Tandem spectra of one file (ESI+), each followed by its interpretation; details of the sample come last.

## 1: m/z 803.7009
184.073:999[C5H15NO4P+] 185.077:25
Interpretation: C46H96N2O6P+; most likely C46H95N2O6P as [M+H]+. No structure assigned. Likely class: Sphingolipids. (p = 0.98).

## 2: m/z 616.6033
250.252:164[C17H32N+] 262.253:999[C18H32N+] 264.268:41[C18H34N+] 280.263:172[C18H34NO+] 338.727:20 420.815:33 527.696:23 541.252:21 598.594:25 616.602:84[C41H78NO2+ precursor]
Interpretation: Ion formula C41H78NO2+; adduct and structure open. Likely class: Fatty Acyls. (p = 0.99).

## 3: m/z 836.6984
60.012:43 98.891:58 264.269:999[C18H34N+] 282.279:82[C18H36NO+] 291.211:57[C22H27+] 292.300:125[C20H38N+] 416.757:58 650.928:72 656.633:422[C44H82NO2+] 658.647:92[C44H84NO2+] 732.456:68
Interpretation: hexosylceramide; HexCer 18:1;O2/26:2; C50H93NO8; [M+H]+. Double-bond positions are not determined.

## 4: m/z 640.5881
81.070:41[C6H9+] 95.086:102[C7H11+] 97.101:21 109.101:36 137.132:21 239.237:32 285.244:29 293.284:40 313.274:999[C19H37O3+] 313.309:40 339.290:34 341.305:41[C21H41O3+] 367.321:901[C23H43O3+] 605.550:835[C39H73O4+ loss of H2O + NH3]
Interpretation: DG 16:0_20:1, C39H74O5, [M+NH4]+; diacylglycerol by its class-specific fragments. Double-bond positions are not determined.

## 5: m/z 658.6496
59.049:91[C3H7O+] 60.081:116[C3H10N+] 435.834:80 520.686:74 640.641:999[C44H82NO+ loss of H2O] 658.652:649[C44H84NO2+ precursor]
Interpretation: Best ion formula, uncertain: C44H84NO2+. (p = 0.72).

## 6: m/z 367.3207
57.070:47[C4H9+] 69.070:74[C5H9+] 71.086:48[C5H11+] 81.070:74[C6H9+] 83.085:73[C6H11+] 95.086:130[C7H11+] 97.101:61[C7H13+] 109.101:50[C8H13+] 111.117:50[C8H15+] 117.039:33 121.101:41[C9H13+] 135.117:38[C10H15+] 293.283:72[C20H37O+ loss of C3H6O2] 367.321:999[C23H43O3+ precursor]
Interpretation: Ion formula C23H43O3+; adduct and structure open. Likely class: Glycerolipids. (p = 1.00) Co-elutes with scan 4, which gives this ion as a fragment: possibly formed in the source.

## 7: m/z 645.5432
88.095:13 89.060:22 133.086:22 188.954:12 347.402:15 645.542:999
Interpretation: Best ion formula, uncertain: C39H74NaO5+.

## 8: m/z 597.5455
57.070:60[C4H9+] 71.086:151[C5H11+] 83.085:85[C6H11+] 95.086:79[C7H11+] 123.117:77[C9H15+] 313.273:845[C19H37O3+] 326.650:89 341.305:999[C21H41O3+] 579.534:611[C37H71O4+ loss of H2O]
Interpretation: Best ion formula, uncertain: C37H73O5+.

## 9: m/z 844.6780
86.096:21 184.073:999[C5H15NO4P+] 844.679:33[C48H95NO8P+ precursor]
Interpretation: C48H95NO8P+; most likely C48H94NO8P as [M+H]+. No structure assigned. Likely class: Glycerophospholipids. (p = 1.00).

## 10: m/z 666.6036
81.070:58[C6H9+] 83.086:41[C6H11+] 97.101:44[C7H13+] 252.269:261[C17H34N+] 264.241:41 264.268:999[C18H34N+] 282.279:126[C18H36NO+] 293.284:116[C20H37O+] 311.258:51[C19H35O3+] 339.290:603[C21H39O3+] 367.321:614[C23H43O3+] 630.618:151 631.566:543[C41H75O4+ loss of H2O + NH3] 648.626:46
Interpretation: Ion formula C41H80NO5+; adduct and structure open. (p = 1.00).

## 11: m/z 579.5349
57.070:212[C4H9+] 69.070:54[C5H9+] 71.086:193[C5H11+] 81.070:150[C6H9+] 83.086:135[C6H11+] 85.101:177[C6H13+] 95.086:221[C7H11+] 97.101:114[C7H13+] 109.101:167[C8H13+] 111.117:26[C8H15+] 123.117:93[C9H15+] 239.238:93[C16H31O+] 267.268:25[C18H35O+] 579.535:999[C37H71O4+ precursor]
Interpretation: Ion formula C37H71O4+; adduct and structure open. Likely class: Glycerolipids. (p = 1.00).

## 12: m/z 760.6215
57.070:109[C4H9+] 67.020:30 71.086:129[C5H11+] 85.101:122[C6H13+] 184.073:999[C5H15NO4P+] 262.308:33 619.604:287[C41H79O3+]
Interpretation: Ion formula C43H87NO7P+; adduct and structure open. Likely class: Glycerophospholipids. (p = 0.98).

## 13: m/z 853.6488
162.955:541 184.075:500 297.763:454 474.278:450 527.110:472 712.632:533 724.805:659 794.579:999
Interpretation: No confident match or formula.

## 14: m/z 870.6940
184.073:999[C5H15NO4P+] 870.695:34[C50H97NO8P+ precursor]
Interpretation: C50H97NO8P+; most likely C50H96NO8P as [M+H]+. No structure assigned. (p = 0.96).

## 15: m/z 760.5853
57.070:42[C4H9+] 164.934:35 184.073:999[C5H15NO4P+] 212.997:39 240.251:45 416.176:51 619.598:83 722.804:41 732.123:42
Interpretation: phosphatidylcholine; PC 34:1; C42H82NO8P; [M+H]+. Sum composition; the individual chains are not resolved.

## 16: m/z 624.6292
87.925:62 164.795:50 311.294:65[C20H39O2+] 340.357:270[C22H46NO+] 624.629:999[C40H82NO3+ precursor]
Interpretation: Ion formula C40H82NO3+; adduct and structure open. (p = 0.99).
Chance of each structure for C40H81NO3 [M+H]+: 2-[2-hydroxyethyl(octadecyl)amino]ethyl octadecanoate, CCCCCCCCCCCCCCCCCCN(CCO)CCOC(=O)CCCCCCCCCCCCCCCCC: 0.30; something else: 0.70

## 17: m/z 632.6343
67.055:59[C5H7+] 69.070:24 81.070:27 83.086:55[C6H11+] 95.086:21 97.101:29 121.101:50[C9H13+] 135.117:28 264.269:100[C18H34N+] 392.388:308[C26H50NO+] 614.624:999[C42H80NO+ loss of H2O] 632.637:719[C42H82NO2+ precursor]
Interpretation: Ion formula C42H82NO2+; adduct and structure open. (p = 0.98).

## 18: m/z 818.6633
86.096:24 184.073:999[C5H15NO4P+] 185.077:209 186.078:143
Interpretation: C46H93NO8P+; most likely C46H92NO8P as [M+H]+. No structure assigned. Likely class: Glycerophospholipids. (p = 1.00).

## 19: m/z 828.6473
81.070:30 83.086:36 95.085:32 97.101:29 135.117:30 184.074:155[C5H15NO4P+] 247.243:28 252.270:32 264.269:237[C18H34N+] 349.347:45[C24H45O+] 630.620:46[C42H80NO2+] 648.619:32 687.628:999[C45H83O4+] 688.625:30
Interpretation: Ion formula C47H91NO8P+; adduct and structure open. Likely class: Glycerophospholipids. (p = 0.99).

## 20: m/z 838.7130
190.867:21 252.268:122[C17H34N+] 264.268:999[C18H34N+] 282.279:95[C18H36NO+] 292.300:99[C20H38N+] 406.789:21 473.339:21 640.636:99 655.615:119 658.653:151 779.609:71 820.698:46
Interpretation: Head-group and chain ions give hexosylceramide: HexCer 18:1;O2/26:1, C50H95NO8, [M+H]+. Double-bond positions are not determined.

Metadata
Species: Homo sapiens
Instrument: Thermo Q Exactive Orbitrap
Strain: 22Rv1
Material: prostate cancer cells
Genotype: THEM6 knockout 1 (CRISPR)
Extract: butanol-methanol 1:1
This injection: condition: 22rv1_T6_KO1; chromatography: Reversed phase; Acquity CSH C18 (100 x 2.1mm, 1.7um)
Dataset: THEM6-mediated lipid remodelling sustains stress resistance in cancer (Part 2)
Accession: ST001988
